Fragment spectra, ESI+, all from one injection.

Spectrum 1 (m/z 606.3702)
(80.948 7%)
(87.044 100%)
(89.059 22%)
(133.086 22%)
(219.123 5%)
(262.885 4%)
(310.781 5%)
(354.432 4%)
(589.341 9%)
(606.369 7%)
C26H56NO14+; most likely C26H52O14 as [M+NH4]+. No structure assigned. Class: Carboxylic acids and derivatives. Estimated probability 0.98. Retention time: 292 s.
Candidates for C26H52O14 [M+NH4]+, with the chance of each: CC(=O)OCCOCCOCCOCCOCCOCCOCCOCCOCCOCCOCCOCCO (in silico) 0.23 | none of these 0.77
Peaks: 87.044 C4H7O2+ | 89.059 C4H9O2+ | 133.086 C6H13O3+ | 219.123 C10H19O5+ | 589.341 C26H53O14+ (loss of NH3) | 606.369 C26H56NO14+ (precursor)

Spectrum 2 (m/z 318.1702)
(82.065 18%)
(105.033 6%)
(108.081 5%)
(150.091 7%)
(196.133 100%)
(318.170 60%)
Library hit: cocaethylene; C18H23NO4; [M+H]+; CCOC(=O)C1C(OC(=O)c2ccccc2)CC2CCC1N2C. No standard was run, so an isomer is possible. Compound class: Benzenoids > Benzene and substituted derivatives. Retention time: 292 s.
Peaks: 82.065 C5H8N+ | 105.033 C7H5O+ benzoyl | 108.081 C7H10N+ | 150.091 C9H12NO+ | 196.133 C11H18NO2+ (piece *C1CC2CCC(C1C(=O)OCC)N2C) | 318.170 C18H24NO4+ (precursor)

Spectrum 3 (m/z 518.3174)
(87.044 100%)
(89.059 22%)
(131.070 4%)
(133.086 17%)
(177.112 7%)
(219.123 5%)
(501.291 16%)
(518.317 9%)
C22H48NO12+; most likely C22H44O12 as [M+NH4]+. No structure assigned. Class: Carboxylic acids and derivatives. Estimated probability 0.99. Retention time: 275 s.
Candidates for C22H44O12 [M+NH4]+, with the chance of each: CC(=O)OCCOCCOCCOCCOCCOCCOCCOCCOCCOCCO (in silico) 0.21 | COC(=O)CCOCCOCCOCCOCCOCCOCCOCCOCCOCCO 0.03 | none of these 0.76
Peaks: 87.044 C4H7O2+ | 89.059 C4H9O2+ | 131.070 C6H11O3+ | 133.086 C6H13O3+ | 177.112 C8H17O4+ | 219.123 C10H19O5+ | 501.291 C22H45O12+ (loss of NH3) | 518.317 C22H48NO12+ (precursor)

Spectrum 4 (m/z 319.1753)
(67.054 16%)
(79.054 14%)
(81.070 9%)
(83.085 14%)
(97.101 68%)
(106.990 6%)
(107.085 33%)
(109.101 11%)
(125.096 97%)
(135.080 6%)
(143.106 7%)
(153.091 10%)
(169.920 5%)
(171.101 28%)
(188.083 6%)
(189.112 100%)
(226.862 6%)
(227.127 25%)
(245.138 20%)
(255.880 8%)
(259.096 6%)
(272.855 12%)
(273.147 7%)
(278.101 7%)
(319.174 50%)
C15H27O7+; most likely C15H26O7 as [M+H]+. No structure assigned. Estimated probability 0.95. Retention time: 262 s.
Peaks: 67.054 C5H7+ | 79.054 C6H7+ | 81.070 C6H9+ | 83.085 C6H11+ | 97.101 C7H13+ | 107.085 C8H11+ | 109.101 C8H13+ | 125.096 C8H13O+ | 135.080 C9H11O+ | 143.106 C8H15O2+ | 153.091 C9H13O2+ | 171.101 C9H15O3+ | 189.112 C9H17O4+ | 227.127 C12H19O4+ (loss of C3H8O3) | 245.138 C12H21O5+ (loss of C3H6O2) | 319.174 C15H27O7+ (precursor)

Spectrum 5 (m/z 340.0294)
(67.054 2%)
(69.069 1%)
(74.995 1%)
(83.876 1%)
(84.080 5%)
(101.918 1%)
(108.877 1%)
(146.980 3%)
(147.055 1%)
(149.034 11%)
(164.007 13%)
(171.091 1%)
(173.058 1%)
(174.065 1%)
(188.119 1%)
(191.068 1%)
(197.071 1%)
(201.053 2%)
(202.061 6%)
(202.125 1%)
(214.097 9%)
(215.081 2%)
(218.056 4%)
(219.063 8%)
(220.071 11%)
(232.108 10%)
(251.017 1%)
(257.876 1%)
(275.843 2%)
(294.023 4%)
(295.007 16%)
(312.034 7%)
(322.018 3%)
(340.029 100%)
C13H15BrN3O3+; most likely C13H14BrN3O3 as [M+H]+. No structure assigned. Estimated probability 0.97. Retention time: 305 s.
Peaks: 67.054 C5H7+ | 69.069 C5H9+ | 84.080 C5H10N+ | 146.980 C5H8Br+ | 147.055 C8H7N2O+ | 149.034 C7H5N2O2+ | 164.007 C5H11BrN+ | 171.091 C11H11N2+ | 174.065 C9H8N3O+ | 188.119 C11H14N3+ | 197.071 C12H9N2O+ | 201.053 C10H7N3O2+• | 202.061 C10H8N3O2+ | 214.097 C12H12N3O+ | 215.081 C12H11N2O2+ | 218.056 C10H8N3O3+ | 219.063 C10H9N3O3+• | 220.071 C10H10N3O3+ | 232.108 C12H14N3O2+ | 251.017 C11H12BrN2+ (loss of C2H3NO3) | 294.023 C12H13BrN3O+ (loss of CH2O2) | 295.007 C12H12BrN2O2+ (loss of CH3NO) | 312.034 C12H15BrN3O2+ (loss of CO) | 322.018 C13H13BrN3O2+ (loss of H2O) | 340.029 C13H15BrN3O3+ (precursor)

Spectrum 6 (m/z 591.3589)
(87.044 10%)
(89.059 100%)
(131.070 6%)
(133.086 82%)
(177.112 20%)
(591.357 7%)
[M+H]+ of HO-PEG13-OH (C26H54O14); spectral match. OCCOCCOCCOCCOCCOCCOCCOCCOCCOCCOCCOCCOCCO. Retention time: 249 s.
Peaks: 87.044 C4H7O2+ | 89.059 C4H9O2+ (piece *CCOCCO) | 131.070 C6H11O3+ | 133.086 C6H13O3+ (piece *CCOCCOCCO) | 177.112 C8H17O4+ (piece *CCOCCOCCOCCO) | 591.357 C26H55O14+ (precursor)

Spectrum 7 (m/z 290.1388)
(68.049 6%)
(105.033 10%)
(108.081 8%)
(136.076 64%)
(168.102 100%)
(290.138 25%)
Putatively Norcocaine (C16H19NO4, [M+H]+): COC(=O)C1C2CCC(CC1OC(=O)c1ccccc1)N2. Class: Benzenoids > Benzene and substituted derivatives. Retention time: 264 s.
Peaks: 68.049 C4H6N+ | 105.033 C7H5O+ benzoyl | 108.081 C7H10N+ | 136.076 C8H10NO+ | 168.102 C9H14NO2+ (piece *C1CC2CCC(N2)C1C(=O)OC) | 290.138 C16H20NO4+ (precursor)

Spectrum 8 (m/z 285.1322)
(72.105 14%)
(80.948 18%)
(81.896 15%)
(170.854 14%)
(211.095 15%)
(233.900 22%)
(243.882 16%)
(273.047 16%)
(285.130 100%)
Not annotated. Retention time: 282 s.

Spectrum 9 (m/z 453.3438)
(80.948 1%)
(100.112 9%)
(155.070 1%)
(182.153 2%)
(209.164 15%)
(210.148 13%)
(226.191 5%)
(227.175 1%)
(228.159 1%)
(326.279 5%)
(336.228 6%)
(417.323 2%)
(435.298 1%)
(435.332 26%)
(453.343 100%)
Ion formula C24H45N4O4+; adduct and structure open. Estimated probability 1.00. Retention time: 249 s.
Peaks: 100.112 C6H14N+ | 155.070 C8H11O3+ | 182.153 C11H20NO+ | 209.164 C12H21N2O+ | 210.148 C12H20NO2+ | 226.191 C12H24N3O+ | 227.175 C12H23N2O2+ | 228.159 C12H22NO3+ | 326.279 C18H36N3O2+ | 336.228 C18H30N3O3+ | 435.332 C24H43N4O3+ (loss of H2O) | 453.343 C24H45N4O4+ (precursor)

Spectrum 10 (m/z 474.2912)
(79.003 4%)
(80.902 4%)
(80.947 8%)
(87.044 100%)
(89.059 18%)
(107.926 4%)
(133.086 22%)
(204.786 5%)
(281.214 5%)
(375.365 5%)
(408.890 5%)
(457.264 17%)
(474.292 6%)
C20H44NO11+; most likely C20H40O11 as [M+NH4]+. No structure assigned. Class: Organooxygen compounds. Estimated probability 0.96. Retention time: 266 s.
Candidates for C20H40O11 [M+NH4]+, with the chance of each: CC(=O)OCCOCCOCCOCCOCCOCCOCCOCCOCCO (in silico) 0.23 | none of these 0.77
Peaks: 79.003 CH3O4+ | 87.044 C4H7O2+ | 89.059 C4H9O2+ | 133.086 C6H13O3+ | 457.264 C20H41O11+ (loss of NH3) | 474.292 C20H44NO11+ (precursor)

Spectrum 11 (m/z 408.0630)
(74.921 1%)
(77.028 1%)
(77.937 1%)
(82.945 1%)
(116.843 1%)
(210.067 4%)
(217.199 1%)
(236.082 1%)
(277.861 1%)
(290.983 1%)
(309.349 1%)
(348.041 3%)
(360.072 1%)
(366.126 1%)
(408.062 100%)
Not annotated. Retention time: 248 s.

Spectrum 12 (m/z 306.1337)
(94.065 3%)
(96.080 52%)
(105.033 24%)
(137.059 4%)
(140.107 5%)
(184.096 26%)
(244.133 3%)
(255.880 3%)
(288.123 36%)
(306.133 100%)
C16H20NO5+; most likely C16H19NO5 as [M+H]+. No structure assigned. Estimated probability 0.94. Retention time: 252 s.
Candidates for C16H19NO5 [M+H]+, with the chance of each: CN1C2CCC1C(OC(=O)c1ccccc1)(C(=O)O)C(O)C2 0.26 | CN1C2CCC1(OC(=O)c1ccccc1)C(C(=O)O)C(O)C2 0.06 | CN1C2CCC1C(C(=O)O)(C(=O)c1ccccc1)C(O)(O)C2 0.05 | CN1C2CCC1C(O)(C(=O)O)C(OC(=O)c1ccccc1)C2 (in silico) 0.03 | none of these 0.60
Peaks: 94.065 C6H8N+ | 96.080 C6H10N+ | 105.033 C7H5O+ | 137.059 C8H9O2+ | 140.107 C8H14NO+ | 184.096 C9H14NO3+ | 244.133 C15H18NO2+ (loss of CH2O3) | 288.123 C16H18NO4+ (loss of H2O) | 306.133 C16H20NO5+ (precursor)

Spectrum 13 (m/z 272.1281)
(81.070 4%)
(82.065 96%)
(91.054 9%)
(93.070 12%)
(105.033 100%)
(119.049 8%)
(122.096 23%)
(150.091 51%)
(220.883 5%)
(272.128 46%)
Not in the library, but it fragments like Benzoylecgonine (CN1C2CCC1C(C(=O)O)C(OC(=O)c1ccccc1)C2) offset by -18.0106 = -H2O. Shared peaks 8, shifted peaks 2. Ion formula C16H18NO3+. The link is tentative. Retention time: 258 s.
Peaks: 81.070 C6H9+ | 82.065 C5H8N+ | 91.054 C7H7+ | 93.070 C7H9+ | 105.033 C7H5O+ | 119.049 C8H7O+ | 122.096 C8H12N+ | 150.091 C9H12NO+ | 272.128 C16H18NO3+ (precursor)

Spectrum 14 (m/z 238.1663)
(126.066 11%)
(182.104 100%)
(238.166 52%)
C11H20N5O+; most likely C11H19N5O as [M+H]+. No structure assigned. Class: Triazines. Estimated probability 0.98. Retention time: 322 s.
Candidates for C11H19N5O [M+H]+, with the chance of each: COc1nc(NC2CC2)nc(NC(C)(C)C)n1 0.48 | C=CCNc1nc(NC(C)(C)C)nc(OC)n1 0.09 | none of these 0.43
Peaks: 126.066 C5H8N3O+ | 182.104 C7H12N5O+ (loss of C4H8) | 238.166 C11H20N5O+ (precursor)

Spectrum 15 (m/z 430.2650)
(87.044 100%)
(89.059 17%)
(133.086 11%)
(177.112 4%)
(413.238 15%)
C18H40NO10+; most likely C18H36O10 as [M+NH4]+. No structure assigned. Estimated probability 0.99. Retention time: 254 s.
Candidates for C18H36O10 [M+NH4]+, with the chance of each: CC(=O)OCCOCCOCCOCCOCCOCCOCCOCCO (in silico) 0.19 | OCCOCCOCCOC=COCCOCCOCCOCCOCCO 0.04 | none of these 0.77
Peaks: 87.044 C4H7O2+ | 89.059 C4H9O2+ | 133.086 C6H13O3+ | 177.112 C8H17O4+ | 413.238 C18H37O10+ (loss of NH3)

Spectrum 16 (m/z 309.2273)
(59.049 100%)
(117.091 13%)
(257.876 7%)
C15H33O6+; most likely C15H32O6 as [M+H]+. No structure assigned. Class: Organooxygen compounds. Estimated probability 0.98. Retention time: 316 s.
Candidates for C15H32O6 [M+H]+, with the chance of each: PPG (5), CC(O)COC(C)COC(C)COC(C)COC(C)CO 0.28 | CC(O)COCC(C)OC(C)COCC(C)OC(C)CO 0.08 | CC(O)COC(C)COCC(C)OCC(C)OCC(C)O 0.04 | OCCCOCCCOCCCOCCCOCCCO 0.03 | none of these 0.57
Peaks: 59.049 C3H7O+ | 117.091 C6H13O2+

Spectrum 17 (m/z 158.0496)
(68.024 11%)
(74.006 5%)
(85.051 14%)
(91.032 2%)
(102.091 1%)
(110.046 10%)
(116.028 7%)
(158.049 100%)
Ion formula C4H8N5S+; adduct and structure open. Class: Triazines. Possibly formed in the source. Estimated probability 1.00. Retention time: 313 s.
Peaks: 74.006 C2H4NS+ (loss of C2H4N4) | 91.032 C2H7N2S+ (loss of C2HN3) | 116.028 C3H6N3S+ (loss of CH2N2) | 158.049 C4H8N5S+ (precursor)

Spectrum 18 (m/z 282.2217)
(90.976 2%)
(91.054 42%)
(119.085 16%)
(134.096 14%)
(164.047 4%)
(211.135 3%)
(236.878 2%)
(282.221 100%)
C20H28N+; most likely C20H27N as [M+H]+. No structure assigned. Estimated probability 0.99. Retention time: 278 s.
Peaks: 91.054 C7H7+ | 119.085 C9H11+ | 134.096 C9H12N+ | 282.221 C20H28N+ (precursor)

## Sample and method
Instrument: Orbitrap Fusion Lumos
Method: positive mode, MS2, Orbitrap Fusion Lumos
Run type: blank
Project: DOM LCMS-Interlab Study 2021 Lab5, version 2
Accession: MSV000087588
